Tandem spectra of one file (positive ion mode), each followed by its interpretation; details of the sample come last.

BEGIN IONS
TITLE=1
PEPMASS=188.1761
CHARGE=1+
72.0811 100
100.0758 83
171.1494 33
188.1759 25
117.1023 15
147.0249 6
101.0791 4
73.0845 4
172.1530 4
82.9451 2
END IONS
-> [M+H]+ of N1-Acetylspermidine (C9H21N3O); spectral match. CC(=O)NCCCNCCCCN. Elutes at 0.3 min.
Peak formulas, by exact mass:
- 72.0811: C4H10N+ from *CCCCN
- 100.0758: C5H10NO+ from *CCCNC(C)=O
- 117.1023: C5H13N2O+ from *NCCCNC(C)=O
- 171.1494: C9H19N2O+
- 188.1759: C9H22N3O+ (precursor)

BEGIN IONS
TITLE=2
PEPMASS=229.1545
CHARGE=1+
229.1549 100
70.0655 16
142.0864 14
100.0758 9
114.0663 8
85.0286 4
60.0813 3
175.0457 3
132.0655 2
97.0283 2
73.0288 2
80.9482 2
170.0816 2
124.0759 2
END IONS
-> The ion is C11H21N2O3+. Elutes at 0.3 min.
Peak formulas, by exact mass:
- 60.0813: C3H10N+
- 70.0655: C4H8N+
- 73.0288: C3H5O2+
- 85.0286: C4H5O2+
- 97.0283: C5H5O2+
- 100.0758: C5H10NO+
- 124.0759: C7H10NO+
- 132.0655: C5H10NO3+
- 142.0864: C7H12NO2+
- 170.0816: C8H12NO3+
- 229.1549: C11H21N2O3+ (precursor)

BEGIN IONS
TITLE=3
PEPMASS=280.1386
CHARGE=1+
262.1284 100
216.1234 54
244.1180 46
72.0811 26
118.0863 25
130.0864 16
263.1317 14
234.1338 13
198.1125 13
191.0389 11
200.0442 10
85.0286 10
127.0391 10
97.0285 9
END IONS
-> Likely formula C11H21NO7 ([M+H]+, ion C11H22NO7+). Elutes at 0.3 min.
Peak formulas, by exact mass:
- 72.0811: C4H10N+
- 85.0286: C4H5O2+
- 97.0285: C5H5O2+
- 118.0863: C5H12NO2+
- 127.0391: C6H7O3+
- 130.0864: C6H12NO2+
- 198.1125: C10H16NO3+
- 216.1234: C10H18NO4+
- 234.1338: C10H20NO5+
- 244.1180: C11H18NO5+
- 262.1284: C11H20NO6+
Chance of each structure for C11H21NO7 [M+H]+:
- N-(1-deoxy-fructopyranos-1-yl)-valine betaine, CC(C)C(NCC1(O)OCC(O)C(O)C1O)C(=O)O: 0.16
- N-(1-Deoxy-1-fructosyl)valine, CC(C)C(NCC1(O)OC(CO)C(O)C1O)C(=O)O: 0.13
- CC(C)C(NCC(=O)C(O)C(O)C(O)CO)C(=O)O: 0.11
- none of these: 0.60

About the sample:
Organism: Homo sapiens
Mass spectrometer: Q Exactive
Run details: extract: ethanol-water (9:1); time: day 2; material: oral cavity swab; method: C18 reverse phase, positive ESI, Q Exactive
Accession: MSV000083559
